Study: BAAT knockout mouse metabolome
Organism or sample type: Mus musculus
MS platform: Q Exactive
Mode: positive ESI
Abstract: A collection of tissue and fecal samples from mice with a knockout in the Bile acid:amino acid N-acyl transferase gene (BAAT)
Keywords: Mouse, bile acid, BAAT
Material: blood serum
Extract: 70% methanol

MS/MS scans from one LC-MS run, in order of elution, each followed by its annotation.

{"spectrum_id": "F1", "precursor_mz": 636.4237, "charge": "1+", "retention_time_s": 494, "MZ": [60.0809, 86.0963, 125.0000, 184.0732, 636.4199], "i": [6, 42, 23, 100, 8], "label": ["C3H10N+", "C5H12N+", "C2H6O4P+", "C5H15NO4P+", "C32H63NO9P+ (precursor)"]}
Annotation: Ion formula C32H63NO9P+; adduct and structure open. Likely class: Glycerophospholipids.

{"spectrum_id": "F2", "precursor_mz": 600.4673, "charge": "1+", "retention_time_s": 494, "MZ": [57.0701, 71.0854, 73.0648, 85.1009, 86.0964, 89.0596, 104.1070, 133.0858, 177.1119, 184.0727, 221.1390, 257.2480, 301.2730, 583.4398], "i": [42, 24, 12, 21, 20, 100, 35, 54, 22, 31, 8, 12, 7, 21], "label": ["C4H9+", "C5H11+", "C4H9O+", "C6H13+", "C5H12N+", "C4H9O2+", "C5H14NO+", "C6H13O3+", "C8H17O4+", "C9H12O4+•", "C10H21O5+", "C16H33O2+", "C18H37O3+", "C30H63O10+ (loss of NH3)"]}
Annotation: Level 4: C30H66NO10+.

{"spectrum_id": "F3", "precursor_mz": 319.2840, "charge": "1+", "retention_time_s": 496, "MZ": [57.0701, 71.0856, 85.1012, 89.0596, 107.0702, 133.0859, 151.0964, 183.8644, 265.0426, 276.2535], "i": [58, 23, 20, 100, 8, 15, 35, 4, 4, 4], "label": ["C4H9+", "C5H11+", "C6H13+", "", "C4H11O3+", "", "C6H15O4+ (loss of C12H24)", "", "", ""]}
Annotation: C18H38O4, seen as [M+H]+. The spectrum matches Triethylene Glycol Monododecyl Ether, CCCCCCCCCCCCOCCOCCOCCO (MSI level 2). Branching and double-bond position are not determined by this spectrum.

{"spectrum_id": "F4", "precursor_mz": 572.3680, "charge": "1+", "retention_time_s": 497, "MZ": [60.0809, 86.0963, 104.1069, 146.9818, 513.2945, 572.3676], "i": [4, 20, 100, 10, 37, 28], "label": ["C3H10N+", "C5H12N+", "C5H14NO+", "C2H5NaO4P+", "C25H47NaO7P+ (loss of C3H9N)", "C28H56NNaO7P+ (precursor)"]}
Annotation: Ion C28H56NNaO7P+, likely [M+Na]+ of C28H56NO7P; structure open. Likely class: Glycerophospholipids.

{"spectrum_id": "F5", "precursor_mz": 510.3566, "charge": "1+", "retention_time_s": 498, "MZ": [57.0702, 60.0807, 72.0807, 86.0962, 104.1070, 124.9998, 170.0578, 184.0731, 184.9968, 200.9331, 278.1295, 341.3057, 466.2015], "i": [6, 5, 100, 11, 33, 10, 5, 10, 5, 5, 5, 22, 5], "label": ["C4H9+", "C3H10N+", "C4H10N+", "C5H12N+", "C5H14NO+", "C2H6O4P+", "C4H13NO4P+", "C5H15NO4P+", "", "", "", "C21H41O3+ (loss of C4H12NO4P)", ""]}
Annotation: Ion C25H53NO7P+, likely [M+H]+ of C25H52NO7P; structure open. Likely class: Glycerophospholipids.
Possible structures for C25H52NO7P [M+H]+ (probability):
- CCCCCCCCCCCCCCCCCC(=O)OCC(O)COP(=O)(O)OCCN(C)C: 0.46
- CCCCCCCCCCCCCCCCCC(=O)OC(CO)COP(=O)(O)OCCN(C)C: 0.03
- not listed: 0.51

{"spectrum_id": "F6", "precursor_mz": 466.3287, "charge": "1+", "retention_time_s": 500, "MZ": [55.0544, 56.0498, 57.0702, 58.0654, 69.0698, 71.0854, 84.0808, 98.9843, 155.0101, 294.3152, 312.3254, 363.7340, 448.3177, 466.3319], "i": [7, 8, 7, 7, 6, 6, 27, 9, 9, 100, 41, 5, 20, 60], "label": ["", "", "", "", "", "", "C5H10N+", "H4O4P+", "C3H8O5P+", "C20H40N+ (loss of C3H9O6P)", "C20H42NO+ (loss of C3H7O5P)", "", "", "C23H49NO6P+ (precursor)"]}
Annotation: Level 3: C23H48NO6P | [M+H]+ | LPE O-18:1 or isomer. Double-bond position and branching are not determined. Class: ether lysophosphatidylethanolamine.

{"spectrum_id": "F7", "precursor_mz": 496.3393, "charge": "1+", "retention_time_s": 507, "MZ": [57.0700, 60.0809, 71.0730, 86.0964, 98.9841, 104.1069, 124.9998, 184.0732, 355.3188, 478.3319, 496.3391], "i": [9, 19, 7, 57, 6, 100, 30, 96, 9, 5, 28], "label": ["C4H9+", "C3H10N+", "", "C5H12N+", "H4O4P+", "C5H14NO+", "C2H6O4P+", "C5H15NO4P+", "", "", "C24H51NO7P+ (precursor)"]}
Annotation: Ion formula C24H51NO7P+; adduct and structure open. Likely class: Glycerophospholipids.

{"spectrum_id": "F8", "precursor_mz": 570.4572, "charge": "1+", "retention_time_s": 508, "MZ": [56.8892, 88.0392, 89.0596, 104.1065, 107.0704, 133.0858, 177.1121, 184.0730, 226.7431, 271.2743, 371.2266, 415.7869, 459.0401], "i": [4, 6, 100, 7, 7, 51, 20, 8, 4, 5, 38, 5, 5], "label": ["", "", "C4H9O2+", "", "C4H11O3+", "C6H13O3+", "C8H17O4+", "", "", "", "C16H35O9+ (loss of C13H29N)", "", ""]}
Annotation: Ion C29H64NO9+, likely [M+NH4]+ of C29H60O9; structure open. Likely class: Organooxygen compounds.
Possible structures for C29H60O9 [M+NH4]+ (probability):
- CCCCCCCCCCCC(C)OCCOCCOCCOCCOCCOCCOCCOCCO: 0.26
- CCCCCCCCCCCCCOCCOCCOCCOCCOCCOCCOCCOCCO: 0.14
- CCCCCCCCCCC(CC)OCCOCCOCCOCCOCCOCCOCCOCCO (in silico): 0.04
- CCCCCCC(CCCCCC)OCCOCCOCCOCCOCCOCCOCCOCCO (in silico): 0.03
- not listed: 0.53

{"spectrum_id": "F9", "precursor_mz": 329.2469, "charge": "1+", "retention_time_s": 508, "MZ": [67.0542, 79.0541, 81.0699, 93.0698, 95.0856, 105.0699, 107.0854, 119.0857, 121.1013, 131.0859, 133.1012, 145.1012, 161.1323, 329.2470], "i": [27, 19, 21, 26, 17, 16, 17, 23, 23, 28, 15, 15, 18, 100], "label": ["C5H7+", "C6H7+", "C6H9+", "C7H9+", "C7H11+", "C8H9+", "C8H11+", "C9H11+", "C9H13+", "C10H11+ (loss of C12H22O2)", "C10H13+ (loss of C12H20O2)", "C11H13+ (loss of C11H20O2)", "C12H17+ (loss of C10H16O2)", "C22H33O2+ (precursor)"]}
Annotation: Ion formula C22H33O2+; adduct and structure open. Likely class: Fatty Acyls.

{"spectrum_id": "F10", "precursor_mz": 482.4048, "charge": "1+", "retention_time_s": 509, "MZ": [89.0596, 133.0858, 177.1125, 283.1750, 324.7681], "i": [100, 52, 21, 90, 8], "label": ["", "", "", "C12H27O7+ (loss of C13H29N)", ""]}
Annotation: Ion C25H56NO7+, likely [M+NH4]+ of C25H52O7; structure open. Likely class: Organooxygen compounds.
Possible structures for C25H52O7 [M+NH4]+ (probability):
- CCCCCCCCCCCCCOCCOCCOCCOCCOCCOCCO: 0.28
- CCCCCCCCCCCC(C)OCCOCCOCCOCCOCCOCCO (in silico): 0.06
- not listed: 0.66

{"spectrum_id": "F11", "precursor_mz": 680.4488, "charge": "1+", "retention_time_s": 512, "MZ": [60.0809, 86.0963, 124.9997, 184.0732, 680.4453], "i": [6, 30, 18, 100, 11], "label": ["C3H10N+", "C5H12N+", "C2H6O4P+", "C5H15NO4P+", "C34H67NO10P+ (precursor)"]}
Annotation: Ion formula C34H67NO10P+; adduct and structure open. Likely class: Glycerophospholipids.

{"spectrum_id": "F12", "precursor_mz": 313.3210, "charge": "1+", "retention_time_s": 515, "MZ": [57.0700, 71.0854, 85.1011, 91.0540, 97.8649, 112.1290, 130.1588, 158.1901, 192.1073, 195.9758, 310.3575, 313.3209], "i": [25, 17, 5, 3, 2, 3, 25, 19, 3, 3, 3, 100], "label": ["C4H9+", "C5H11+", "C6H13+", "C7H7+", "", "", "C8H20N+ (loss of C11H21NO)", "C10H24N+ (loss of C9H17NO)", "", "", "", "C19H41N2O+ (precursor)"]}
Annotation: Ion C19H41N2O+, likely [M+H]+ of C19H40N2O; structure open. Likely class: Organic carbonic acids and derivatives.
Possible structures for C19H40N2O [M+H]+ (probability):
- 1-decyl-3-octylurea, CCCCCCCCCCNC(=O)NCCCCCCCC: 0.50
- not listed: 0.50

{"spectrum_id": "F13", "precursor_mz": 464.3860, "charge": "1+", "retention_time_s": 516, "MZ": [60.0809, 71.0728, 86.0963, 98.9839, 124.9997, 171.1376, 184.0731, 464.3857], "i": [26, 17, 100, 12, 89, 10, 37, 96], "label": ["C3H10N+", "", "C5H12N+", "H4O4P+", "C2H6O4P+", "", "C5H15NO4P+", "C25H55NO4P+ (precursor)"]}
Annotation: Ion formula C25H55NO4P+; adduct and structure open.

{"spectrum_id": "F14", "precursor_mz": 700.4512, "charge": "1+", "retention_time_s": 517, "MZ": [59.0493, 60.0810, 86.0963, 89.0595, 104.1070, 124.9999, 184.0732, 292.1339, 700.4505], "i": [8, 7, 45, 11, 6, 25, 100, 4, 8], "label": ["C3H7O+", "C3H10N+", "C5H12N+", "", "C5H14NO+", "", "", "C19H18NO2+", "C35H68NNaO9P+ (precursor)"]}
Annotation: Ion formula C35H68NNaO9P+; adduct and structure open. Likely class: Glycerophospholipids. This ion alone may not settle the call.

{"spectrum_id": "F15", "precursor_mz": 270.2789, "charge": "1+", "retention_time_s": 517, "MZ": [57.0700, 71.0854, 79.9990, 89.0830, 91.0630, 109.0892, 158.1541, 202.8149, 270.2786], "i": [30, 39, 4, 4, 5, 4, 23, 4, 100], "label": ["C4H9+", "C5H11+ (loss of C12H25NO)", "", "", "", "", "C9H20NO+ (loss of C8H16)", "", "C17H36NO+ (precursor)"]}
Annotation: Ion C17H36NO+, likely [M+H]+ of C17H35NO; structure open.
Possible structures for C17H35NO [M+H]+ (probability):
- N,N-bis(2-ethylhexyl)formamide, CCCCC(CC)CN(C=O)CC(CC)CCCC: 0.28
- N,N-dioctylformamide, CCCCCCCCN(C=O)CCCCCCCC: 0.06
- N-octylnonanamide, CCCCCCCCNC(=O)CCCCCCCC: 0.04
- not listed: 0.62

{"spectrum_id": "F16", "precursor_mz": 574.3835, "charge": "1+", "retention_time_s": 518, "MZ": [55.0544, 57.0337, 57.0701, 71.0729, 71.0855, 81.0698, 85.1010, 86.0963, 95.0857, 104.1068, 146.9816, 369.3335, 515.3101, 574.3821], "i": [11, 17, 53, 15, 49, 19, 25, 99, 16, 47, 100, 26, 82, 58], "label": ["C4H7+", "C3H5O+", "C4H9+", "", "C5H11+", "C6H9+", "C6H13+", "C5H12N+", "C7H11+", "C5H14NO+", "C2H5NaO4P+", "", "C25H49NaO7P+ (loss of C3H9N)", "C28H58NNaO7P+ (precursor)"]}
Annotation: Ion C28H58NNaO7P+, likely [M+Na]+ of C28H58NO7P; structure open. Likely class: Glycerophospholipids.
Possible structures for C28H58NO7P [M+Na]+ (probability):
- CC(C)CCCCCCCCCCCCCC(C)CC(=O)OCC(O)COP(=O)([O-])OCC[N+](C)(C)C: 0.18
- CCCCCCCCCCCCCCCCOC(C)(C)C(COP(=O)([O-])OCC[N+](C)(C)C)OC(C)=O: 0.07
- not listed: 0.75

{"spectrum_id": "F17", "precursor_mz": 173.2012, "charge": "1+", "retention_time_s": 523, "MZ": [55.0546, 72.0807, 86.0963, 100.1119, 128.1433, 132.1017, 173.2008], "i": [5, 9, 33, 100, 57, 5, 6], "label": ["C4H7+ (loss of C6H18N2)", "C4H10N+ (loss of C6H15N)", "C5H12N+ (loss of C5H13N)", "C6H14N+ (loss of C4H11N)", "C8H18N+ (loss of C2H7N)", "", "C10H25N2+ (precursor)"]}
Annotation: Ion C10H25N2+, likely [M+H]+ of C10H24N2; structure open. Likely class: Organonitrogen compounds.
Possible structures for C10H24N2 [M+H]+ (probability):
- 1-N,1-N,3-N-triethylbutane-1,3-diamine, CCNC(C)CCN(CC)CC: 0.14
- not listed: 0.86

{"spectrum_id": "F18", "precursor_mz": 714.4692, "charge": "1+", "retention_time_s": 525, "MZ": [59.0494, 60.0812, 86.0962, 89.0598, 103.0756, 104.1069, 125.0004, 133.0866, 156.1506, 184.0732, 251.8625, 311.1309, 574.3912, 652.7923], "i": [8, 7, 30, 15, 8, 9, 17, 6, 6, 100, 5, 6, 7, 6], "label": ["C3H7O+", "C3H10N+", "C5H12N+", "", "C5H11O2+", "C5H14NO+", "C2H6O4P+", "", "", "C5H15NO4P+", "", "", "", ""]}
Annotation: Ion formula C38H69NO9P+; adduct and structure open. Likely class: Glycerophospholipids.

{"spectrum_id": "F19", "precursor_mz": 128.1434, "charge": "1+", "retention_time_s": 527, "MZ": [55.0545, 57.0701, 58.9170, 70.0651, 72.0808, 82.0650, 86.0603, 86.0961, 100.0755, 100.1120, 128.1432], "i": [7, 3, 3, 4, 12, 11, 3, 5, 4, 15, 100], "label": ["C4H7+ (loss of C4H11N)", "C4H9+ (loss of C4H9N)", "", "C4H8N+ (loss of C4H10)", "C4H10N+ (loss of C4H8)", "", "", "C5H12N+ (loss of C3H6)", "", "C6H14N+ (loss of C2H4)", "C8H18N+ (precursor)"]}
Annotation: Ion formula C8H18N+; adduct and structure open.

{"spectrum_id": "F20", "precursor_mz": 158.1176, "charge": "1+", "retention_time_s": 531, "MZ": [56.0497, 59.0494, 69.0700, 70.0650, 86.0963, 91.0626, 102.0548, 112.1120, 130.1229, 158.1175], "i": [50, 7, 22, 14, 46, 7, 24, 100, 9, 16], "label": ["C3H6N+ (loss of C5H10O2)", "C3H7O+ (loss of C5H9NO)", "C5H9+ (loss of C3H7NO2)", "C4H8N+ (loss of C4H8O2)", "C5H12N+ (loss of C3H4O2)", "", "", "C7H14N+ (loss of CH2O2)", "", "C8H16NO2+ (precursor)"]}
Annotation: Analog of 2-methyl-2-(piperidin-1-yl)propanoic acid (CC(C)(C(=O)O)N1CCCCC1); mass difference -14.0157, -CH2. That gives C8H15NO2 ([M+H]+). Suggests one CH2 fewer (demethylated form or lower homolog). The scaffold is a hypothesis.

{"spectrum_id": "F21", "precursor_mz": 604.4335, "charge": "1+", "retention_time_s": 533, "MZ": [60.0810, 71.0730, 86.0963, 98.9838, 104.1068, 124.9998, 184.0733, 586.4241, 604.4335], "i": [25, 11, 75, 5, 100, 43, 85, 6, 28], "label": ["C3H10N+", "", "C5H12N+", "H4O4P+", "C5H14NO+", "C2H6O4P+", "C5H15NO4P+", "C32H61NO6P+ (loss of H2O)", "C32H63NO7P+ (precursor)"]}
Annotation: Fragments are those of a lysophosphatidylcholine. Mass fits LPC 24:2, C32H62NO7P, as [M+H]+. The chain is known only by its carbons and double bonds.

{"spectrum_id": "F22", "precursor_mz": 566.4174, "charge": "1+", "retention_time_s": 535, "MZ": [60.0810, 62.0877, 75.0854, 86.0964, 104.1069, 124.9997, 143.0336, 184.0730, 351.1172, 355.7726, 459.2538, 548.4091, 554.9813, 566.4166], "i": [22, 5, 6, 74, 68, 35, 7, 100, 6, 7, 8, 11, 7, 42], "label": ["C3H10N+", "", "", "C5H12N+", "C5H14NO+", "C2H6O4P+", "C6H7O4+", "C5H15NO4P+", "", "", "", "", "", "C29H61NO7P+ (precursor)"]}
Annotation: Lipid: LPC 21:0 (C29H60NO7P, [M+H]+). The spectrum gives chain length, not branching or attachment site.

{"spectrum_id": "F23", "precursor_mz": 708.4802, "charge": "1+", "retention_time_s": 541, "MZ": [60.0810, 86.0963, 89.0595, 124.9997, 184.0733, 708.4773], "i": [7, 46, 5, 27, 100, 9], "label": ["C3H10N+", "C5H12N+", "", "C2H6O4P+", "C5H15NO4P+", "C36H71NO10P+ (precursor)"]}
Annotation: Ion formula C36H71NO10P+; adduct and structure open. Likely class: Glycerophospholipids.

{"spectrum_id": "F24", "precursor_mz": 592.4326, "charge": "1+", "retention_time_s": 541, "MZ": [60.0810, 67.0539, 71.0729, 81.0702, 86.0963, 86.8806, 104.1069, 124.9998, 184.0733, 369.7593, 424.5186, 574.4207, 592.4349], "i": [22, 4, 7, 4, 74, 5, 96, 35, 100, 5, 5, 6, 26], "label": ["C3H10N+", "C5H7+", "", "C6H9+", "C5H12N+", "", "C5H14NO+", "C2H6O4P+", "C5H15NO4P+", "", "", "C31H61NO6P+ (loss of H2O)", "C31H63NO7P+ (precursor)"]}
Annotation: Fragments are those of a lysophosphatidylcholine. Mass fits LPC 23:1, C31H62NO7P, as [M+H]+. Double-bond position and branching are not determined.

{"spectrum_id": "F25", "precursor_mz": 128.1434, "charge": "1+", "retention_time_s": 548, "MZ": [72.0807, 82.0651, 86.0601, 100.1121, 120.8352, 128.1433], "i": [15, 5, 5, 16, 4, 100], "label": ["C4H10N+ (loss of C4H8)", "", "", "C6H14N+ (loss of C2H4)", "", "C8H18N+ (precursor)"]}
Annotation: Ion formula C8H18N+; adduct and structure open.

{"spectrum_id": "F26", "precursor_mz": 186.2215, "charge": "1+", "retention_time_s": 556, "MZ": [57.0701, 74.0963, 121.9661, 128.1433, 130.1589, 186.2215], "i": [11, 7, 1, 1, 20, 100], "label": ["C4H9+ (loss of C8H19N)", "C4H12N+ (loss of C8H16)", "", "C8H18N+ (loss of C4H10)", "C8H20N+ (loss of C4H8)", "C12H28N+ (precursor)"]}
Annotation: Tributylamine, C12H27N, [M+H]+, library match (level 2). SMILES CCCCN(CCCC)CCCC Regioisomers cannot be ruled out by MS2.

{"spectrum_id": "F27", "precursor_mz": 606.4485, "charge": "1+", "retention_time_s": 559, "MZ": [60.0809, 86.0963, 104.1068, 109.9453, 124.9997, 184.0733, 216.8210, 242.2334, 387.0514, 438.1084, 440.2548, 536.5572, 588.4376, 606.4481], "i": [12, 31, 100, 6, 18, 95, 4, 5, 6, 5, 4, 5, 12, 64], "label": ["C3H10N+", "C5H12N+", "C5H14NO+", "", "C2H6O4P+", "C5H15NO4P+", "", "", "", "", "", "", "C32H63NO6P+ (loss of H2O)", "C32H65NO7P+ (precursor)"]}
Annotation: LPC 24:1, C32H64NO7P, [M+H]+; lysophosphatidylcholine by its class-specific fragments.

{"spectrum_id": "F28", "precursor_mz": 143.1542, "charge": "1+", "retention_time_s": 564, "MZ": [55.0545, 72.0807, 100.1119, 102.1274, 109.9346, 143.1546], "i": [7, 37, 100, 17, 4, 5], "label": ["C4H7+ (loss of C4H12N2)", "C4H10N+ (loss of C4H9N)", "C6H14N+ (loss of C2H5N)", "C6H16N+ (loss of C2H3N)", "", "C8H19N2+ (precursor)"]}
Annotation: Ion formula C8H19N2+; adduct and structure open.

{"spectrum_id": "F29", "precursor_mz": 149.0822, "charge": "1+", "retention_time_s": 572, "MZ": [65.0385, 67.0291, 88.0757, 108.0559, 108.0681, 113.9294, 121.0282, 121.0396, 122.0714, 149.0820], "i": [6, 100, 6, 4, 9, 5, 10, 5, 6, 13], "label": ["C5H5+ (loss of C2H4N4)", "C3H3N2+ (loss of C4H6N2)", "", "C5H6N3+ (loss of C2H3N)", "", "", "", "", "C6H8N3+ (loss of HCN)", "C7H9N4+ (precursor)"]}
Annotation: Ion formula C7H9N4+; adduct and structure open.

{"spectrum_id": "F30", "precursor_mz": 828.5523, "charge": "1+", "retention_time_s": 577, "MZ": [60.0809, 86.0962, 124.9996, 184.0733], "i": [7, 27, 15, 100], "label": ["C3H10N+", "C5H12N+", "C2H6O4P+", "C5H15NO4P+"]}
Annotation: Level 3: PC 40:9 | C48H78NO8P | [M+H]+. Only the total of carbons and double bonds is known.
